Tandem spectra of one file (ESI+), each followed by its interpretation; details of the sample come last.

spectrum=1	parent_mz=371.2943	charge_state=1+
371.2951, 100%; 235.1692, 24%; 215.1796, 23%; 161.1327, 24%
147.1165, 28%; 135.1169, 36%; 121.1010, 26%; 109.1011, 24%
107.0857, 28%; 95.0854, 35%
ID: Composition C25H39O2+; not identified further. Likely class: Steroids and steroid derivatives. tR 6.2 min.
Peaks:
m/z 371.2951 C25H39O2+ (precursor)
m/z 235.1692 C15H23O2+ (loss of C10H16)
m/z 215.1796 C16H23+ (loss of C9H16O2)
m/z 161.1327 C12H17+
m/z 147.1165 C11H15+
m/z 135.1169 C10H15+
m/z 121.1010 C9H13+
m/z 109.1011 C8H13+
m/z 107.0857 C8H11+
m/z 95.0854 C7H11+

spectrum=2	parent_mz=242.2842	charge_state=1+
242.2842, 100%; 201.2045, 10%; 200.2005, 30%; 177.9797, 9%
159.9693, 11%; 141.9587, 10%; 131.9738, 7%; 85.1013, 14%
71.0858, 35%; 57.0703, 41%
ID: Composition C16H36N+; not identified further. Likely class: Organonitrogen compounds. tR 7.0 min.
Peaks:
m/z 242.2842 C16H36N+ (precursor)
m/z 85.1013 C6H13+ (loss of C10H23N)
m/z 71.0858 C5H11+ (loss of C11H25N)
m/z 57.0703 C4H9+ (loss of C12H27N)

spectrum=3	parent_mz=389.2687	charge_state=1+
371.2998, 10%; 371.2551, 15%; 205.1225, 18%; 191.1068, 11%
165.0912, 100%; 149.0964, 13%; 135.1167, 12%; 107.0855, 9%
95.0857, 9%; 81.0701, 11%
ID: Composition C24H37O4+; not identified further. tR 6.4 min.
Peaks:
m/z 205.1225 C13H17O2+ (loss of C11H20O2)
m/z 191.1068 C12H15O2+ (loss of C12H22O2)
m/z 165.0912 C10H13O2+
m/z 149.0964 C10H13O+
m/z 135.1167 C10H15+
m/z 107.0855 C8H11+
m/z 95.0857 C7H11+
m/z 81.0701 C6H9+

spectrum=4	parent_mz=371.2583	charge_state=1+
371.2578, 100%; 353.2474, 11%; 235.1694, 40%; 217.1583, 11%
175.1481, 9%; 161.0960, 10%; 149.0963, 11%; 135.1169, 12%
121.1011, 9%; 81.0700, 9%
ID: Ion C24H35O3+, likely [M+H]+ of C24H34O3; structure open. tR 6.3 min.
Peaks:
m/z 371.2578 C24H35O3+ (precursor)
m/z 353.2474 C24H33O2+ (loss of H2O)
m/z 235.1694 C15H23O2+ (loss of C9H12O)
m/z 217.1583 C15H21O+ (loss of C9H14O2)
m/z 175.1481 C13H19+ (loss of C11H16O3)
m/z 161.0960 C11H13O+
m/z 149.0963 C10H13O+
m/z 135.1169 C10H15+
m/z 121.1011 C9H13+
m/z 81.0700 C6H9+
Possible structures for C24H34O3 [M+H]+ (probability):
3-oxochola-4,6-dien-24-oate, CC(CCC(=O)O)C1CCC2C3C=CC4=CC(=O)CCC4(C)C3CCC12C, p=30%
CC(CCC(=O)O)C1CCC2C3C=CC4=CCCC(=O)C4(C)C3CCC12C, p=8%
CC(CC(=O)O)C1CCC2C3C=CC4=CC(=O)CC(C)C4(C)C3CCC12C, p=5%
CC(CCC(=O)O)C1CCC2C3C(=O)C=C4C=CCCC4(C)C3CCC12C (in silico), p=4%
other, p=53%

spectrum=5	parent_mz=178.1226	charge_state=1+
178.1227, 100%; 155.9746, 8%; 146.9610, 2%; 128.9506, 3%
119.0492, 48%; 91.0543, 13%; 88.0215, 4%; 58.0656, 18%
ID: Composition C11H16NO+; not identified further. tR 6.3 min.
Peaks:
m/z 178.1227 C11H16NO+ (precursor)
m/z 119.0492 C8H7O+ (loss of C3H9N)
m/z 91.0543 C7H7+ (loss of C4H9NO)
m/z 58.0656 C3H8N+ (loss of C8H8O)
Possible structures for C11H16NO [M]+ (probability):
(3-formylphenyl)methyl-trimethylazanium, C[N+](C)(C)Cc1cccc(C=O)c1, p=34%
(2-formylphenyl)methyl-trimethylazanium, C[N+](C)(C)Cc1ccccc1C=O, p=27%
trimethyl(phenacyl)azanium, C[N+](C)(C)CC(=O)c1ccccc1, p=16%
(4-formylphenyl)methyl-trimethylazanium, C[N+](C)(C)Cc1ccc(C=O)cc1, p=4%
other, p=19%

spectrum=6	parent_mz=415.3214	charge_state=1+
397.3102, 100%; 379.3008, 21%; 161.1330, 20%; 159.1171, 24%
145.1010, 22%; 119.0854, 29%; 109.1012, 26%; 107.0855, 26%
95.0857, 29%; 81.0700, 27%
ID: Composition C27H43O3+; not identified further. tR 6.3 min.
Peaks:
m/z 397.3102 C27H41O2+ (loss of H2O)
m/z 379.3008 C27H39O+ (loss of 2 H2O)
m/z 161.1330 C12H17+
m/z 159.1171 C12H15+
m/z 145.1010 C11H13+
m/z 119.0854 C9H11+
m/z 109.1012 C8H13+
m/z 107.0855 C8H11+
m/z 95.0857 C7H11+
m/z 81.0700 C6H9+

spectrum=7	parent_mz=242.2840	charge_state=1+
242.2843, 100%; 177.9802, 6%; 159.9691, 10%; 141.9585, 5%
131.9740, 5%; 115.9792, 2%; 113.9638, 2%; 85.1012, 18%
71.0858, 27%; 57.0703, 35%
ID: Composition C16H36N+; not identified further. Likely class: Organonitrogen compounds. tR 6.8 min.
Peaks:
m/z 242.2843 C16H36N+ (precursor)
m/z 85.1012 C6H13+ (loss of C10H23N)
m/z 71.0858 C5H11+ (loss of C11H25N)
m/z 57.0703 C4H9+ (loss of C12H27N)

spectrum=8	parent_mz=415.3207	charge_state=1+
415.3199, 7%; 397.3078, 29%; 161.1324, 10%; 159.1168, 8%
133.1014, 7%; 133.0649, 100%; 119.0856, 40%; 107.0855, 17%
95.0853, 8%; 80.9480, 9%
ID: Composition C27H43O3+; not identified further. tR 5.9 min.
Peaks:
m/z 415.3199 C27H43O3+ (precursor)
m/z 161.1324 C12H17+
m/z 159.1168 C12H15+
m/z 133.1014 C10H13+
m/z 133.0649 C9H9O+
m/z 119.0856 C9H11+
m/z 107.0855 C8H11+
m/z 95.0853 C7H11+

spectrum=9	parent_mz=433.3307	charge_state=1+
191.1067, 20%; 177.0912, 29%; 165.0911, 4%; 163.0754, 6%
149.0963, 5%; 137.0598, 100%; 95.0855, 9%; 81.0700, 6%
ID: Composition C27H45O4+; not identified further. Likely class: Prenol lipids. tR 6.5 min.
Peaks:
m/z 191.1067 C12H15O2+
m/z 177.0912 C11H13O2+
m/z 163.0754 C10H11O2+
m/z 149.0963 C10H13O+
m/z 137.0598 C8H9O2+
m/z 95.0855 C7H11+
m/z 81.0700 C6H9+

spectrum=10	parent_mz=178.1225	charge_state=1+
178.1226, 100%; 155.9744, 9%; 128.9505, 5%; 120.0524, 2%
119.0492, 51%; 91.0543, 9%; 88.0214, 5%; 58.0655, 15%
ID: Composition C11H16NO+; not identified further. tR 5.9 min.
Peaks:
m/z 178.1226 C11H16NO+ (precursor)
m/z 119.0492 C8H7O+ (loss of C3H9N)
m/z 91.0543 C7H7+ (loss of C4H9NO)
m/z 58.0655 C3H8N+ (loss of C8H8O)
Possible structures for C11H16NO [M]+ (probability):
trimethyl(phenacyl)azanium, C[N+](C)(C)CC(=O)c1ccccc1, p=23%
(3-formylphenyl)methyl-trimethylazanium, C[N+](C)(C)Cc1cccc(C=O)c1, p=18%
(2-formylphenyl)methyl-trimethylazanium, C[N+](C)(C)Cc1ccccc1C=O, p=17%
(4-formylphenyl)methyl-trimethylazanium, C[N+](C)(C)Cc1ccc(C=O)cc1, p=4%
other, p=38%

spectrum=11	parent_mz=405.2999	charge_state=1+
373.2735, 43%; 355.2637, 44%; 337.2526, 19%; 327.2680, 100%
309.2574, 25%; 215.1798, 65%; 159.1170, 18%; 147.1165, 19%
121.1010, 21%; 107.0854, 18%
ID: C25H40O4, [M+H]+: methyl (3alpha)-3-hydroxy-12-oxocholan-24-oate or an isomer (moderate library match). COC(=O)CCC(C)C1CCC2C3CCC4CC(O)CCC4(C)C3CC(=O)C12C. Belongs to Lipids and lipid-like molecules / Steroids and steroid derivatives. tR 6.2 min.
Peaks:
m/z 373.2735 C24H37O3+ (loss of CH4O)
m/z 355.2637 C24H35O2+ (loss of CH6O2)
m/z 337.2526 C24H33O+ (loss of CH8O3)
m/z 327.2680 C23H35O+ (loss of C2H6O3)
m/z 309.2574 C23H33+ (loss of C2H8O4)
m/z 215.1798 C16H23+ (loss of C9H18O4)
m/z 159.1170 C12H15+
m/z 147.1165 C11H15+
m/z 121.1010 C9H13+
m/z 107.0854 C8H11+

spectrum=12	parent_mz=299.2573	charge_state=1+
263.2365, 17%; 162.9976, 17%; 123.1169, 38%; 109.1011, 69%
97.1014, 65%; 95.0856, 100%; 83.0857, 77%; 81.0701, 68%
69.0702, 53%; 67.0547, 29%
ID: Composition C18H35O3+; not identified further. tR 6.9 min.
Peaks:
m/z 263.2365 C18H31O+ (loss of 2 H2O)
m/z 123.1169 C9H15+ (loss of C9H20O3)
m/z 109.1011 C8H13+ (loss of C10H22O3)
m/z 97.1014 C7H13+
m/z 95.0856 C7H11+
m/z 83.0857 C6H11+
m/z 81.0701 C6H9+
m/z 69.0702 C5H9+
m/z 67.0547 C5H7+

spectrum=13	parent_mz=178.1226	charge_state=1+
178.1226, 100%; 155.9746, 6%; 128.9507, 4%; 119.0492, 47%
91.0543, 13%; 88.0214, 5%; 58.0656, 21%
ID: Composition C11H16NO+; not identified further. tR 6.6 min.
Peaks:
m/z 178.1226 C11H16NO+ (precursor)
m/z 119.0492 C8H7O+ (loss of C3H9N)
m/z 91.0543 C7H7+ (loss of C4H9NO)
m/z 58.0656 C3H8N+ (loss of C8H8O)
Possible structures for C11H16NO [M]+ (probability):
(3-formylphenyl)methyl-trimethylazanium, C[N+](C)(C)Cc1cccc(C=O)c1, p=34%
(2-formylphenyl)methyl-trimethylazanium, C[N+](C)(C)Cc1ccccc1C=O, p=27%
trimethyl(phenacyl)azanium, C[N+](C)(C)CC(=O)c1ccccc1, p=16%
(4-formylphenyl)methyl-trimethylazanium, C[N+](C)(C)Cc1ccc(C=O)cc1, p=4%
other, p=19%

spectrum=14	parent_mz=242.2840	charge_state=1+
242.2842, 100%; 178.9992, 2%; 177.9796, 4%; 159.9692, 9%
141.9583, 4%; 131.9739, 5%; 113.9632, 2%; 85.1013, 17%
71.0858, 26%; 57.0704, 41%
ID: Composition C16H36N+; not identified further. tR 6.3 min.
Peaks:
m/z 242.2842 C16H36N+ (precursor)
m/z 85.1013 C6H13+ (loss of C10H23N)
m/z 71.0858 C5H11+ (loss of C11H25N)
m/z 57.0704 C4H9+ (loss of C12H27N)

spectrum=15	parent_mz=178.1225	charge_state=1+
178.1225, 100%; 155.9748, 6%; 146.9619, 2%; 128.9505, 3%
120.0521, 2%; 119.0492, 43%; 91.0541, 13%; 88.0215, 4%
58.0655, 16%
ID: Composition C11H16NO+; not identified further. tR 6.1 min.
Peaks:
m/z 178.1225 C11H16NO+ (precursor)
m/z 119.0492 C8H7O+ (loss of C3H9N)
m/z 91.0541 C7H7+ (loss of C4H9NO)
m/z 58.0655 C3H8N+ (loss of C8H8O)
Possible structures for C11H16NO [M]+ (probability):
(3-formylphenyl)methyl-trimethylazanium, C[N+](C)(C)Cc1cccc(C=O)c1, p=34%
(2-formylphenyl)methyl-trimethylazanium, C[N+](C)(C)Cc1ccccc1C=O, p=27%
trimethyl(phenacyl)azanium, C[N+](C)(C)CC(=O)c1ccccc1, p=16%
(4-formylphenyl)methyl-trimethylazanium, C[N+](C)(C)Cc1ccc(C=O)cc1, p=4%
other, p=19%

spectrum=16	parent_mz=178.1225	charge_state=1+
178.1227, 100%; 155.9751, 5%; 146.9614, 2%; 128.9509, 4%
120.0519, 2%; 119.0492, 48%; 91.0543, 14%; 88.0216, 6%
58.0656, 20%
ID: Composition C11H16NO+; not identified further. tR 6.4 min.
Peaks:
m/z 178.1227 C11H16NO+ (precursor)
m/z 119.0492 C8H7O+ (loss of C3H9N)
m/z 91.0543 C7H7+ (loss of C4H9NO)
m/z 58.0656 C3H8N+ (loss of C8H8O)
Possible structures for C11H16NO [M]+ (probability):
(3-formylphenyl)methyl-trimethylazanium, C[N+](C)(C)Cc1cccc(C=O)c1, p=34%
(2-formylphenyl)methyl-trimethylazanium, C[N+](C)(C)Cc1ccccc1C=O, p=27%
trimethyl(phenacyl)azanium, C[N+](C)(C)CC(=O)c1ccccc1, p=16%
(4-formylphenyl)methyl-trimethylazanium, C[N+](C)(C)Cc1ccc(C=O)cc1, p=4%
other, p=19%

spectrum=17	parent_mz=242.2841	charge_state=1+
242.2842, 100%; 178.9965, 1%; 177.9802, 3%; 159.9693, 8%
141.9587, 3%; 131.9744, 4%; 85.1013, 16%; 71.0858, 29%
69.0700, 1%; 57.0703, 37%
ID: Composition C16H36N+; not identified further. Likely class: Organonitrogen compounds. tR 6.6 min.
Peaks:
m/z 242.2842 C16H36N+ (precursor)
m/z 85.1013 C6H13+ (loss of C10H23N)
m/z 71.0858 C5H11+ (loss of C11H25N)
m/z 57.0703 C4H9+ (loss of C12H27N)

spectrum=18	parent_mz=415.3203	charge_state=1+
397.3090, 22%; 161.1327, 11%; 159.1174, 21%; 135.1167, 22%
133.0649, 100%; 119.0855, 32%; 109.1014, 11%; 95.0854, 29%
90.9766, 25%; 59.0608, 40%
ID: Composition C27H43O3+; not identified further. tR 6.0 min.
Peaks:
m/z 397.3090 C27H41O2+ (loss of H2O)
m/z 161.1327 C12H17+
m/z 159.1174 C12H15+
m/z 135.1167 C10H15+
m/z 133.0649 C9H9O+
m/z 119.0855 C9H11+
m/z 109.1014 C8H13+
m/z 95.0854 C7H11+

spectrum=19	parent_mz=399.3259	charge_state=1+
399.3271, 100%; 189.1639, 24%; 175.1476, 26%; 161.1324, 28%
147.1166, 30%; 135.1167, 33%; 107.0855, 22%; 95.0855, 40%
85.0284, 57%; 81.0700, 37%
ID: Composition C27H43O2+; not identified further. Likely class: Steroids and steroid derivatives. tR 6.1 min.
Peaks:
m/z 399.3271 C27H43O2+ (precursor)
m/z 189.1639 C14H21+
m/z 175.1476 C13H19+
m/z 161.1324 C12H17+
m/z 147.1166 C11H15+
m/z 135.1167 C10H15+
m/z 107.0855 C8H11+
m/z 95.0855 C7H11+
m/z 85.0284 C4H5O2+
m/z 81.0700 C6H9+
Possible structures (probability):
3-hydroxy-5-cholestenoic acid, CC(CCCC(C)C1CCC2C3CC=C4CC(O)CCC4(C)C3CCC12C)C(=O)O as [M+H-H2O]+, p=10%
3beta,7beta-Dihydroxy-5beta-cholestan-26-oic acid, CC(CCCC(C)C1CCC2C3C(O)CC4CC(O)CCC4(C)C3CCC12C)C(=O)O as [M+H-2H2O]+, p=3%
other, p=87%

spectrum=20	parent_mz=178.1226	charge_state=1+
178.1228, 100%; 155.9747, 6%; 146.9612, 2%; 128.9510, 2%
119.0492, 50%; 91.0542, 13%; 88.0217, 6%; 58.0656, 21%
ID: Composition C11H16NO+; not identified further. Likely class: Benzene and substituted derivatives. tR 6.8 min.
Peaks:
m/z 178.1228 C11H16NO+ (precursor)
m/z 119.0492 C8H7O+ (loss of C3H9N)
m/z 91.0542 C7H7+ (loss of C4H9NO)
m/z 58.0656 C3H8N+ (loss of C8H8O)
Possible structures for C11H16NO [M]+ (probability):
(3-formylphenyl)methyl-trimethylazanium, C[N+](C)(C)Cc1cccc(C=O)c1, p=34%
(2-formylphenyl)methyl-trimethylazanium, C[N+](C)(C)Cc1ccccc1C=O, p=27%
trimethyl(phenacyl)azanium, C[N+](C)(C)CC(=O)c1ccccc1, p=16%
(4-formylphenyl)methyl-trimethylazanium, C[N+](C)(C)Cc1ccc(C=O)cc1, p=4%
other, p=19%

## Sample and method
Organism: Mus musculus
Mass spectrometer: Q Exactive
Preparation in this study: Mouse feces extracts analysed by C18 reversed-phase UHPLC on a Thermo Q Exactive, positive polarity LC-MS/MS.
Genotype: wild type
Medium: low-fat diet
Material: feces
Study: SEED - Fpr1
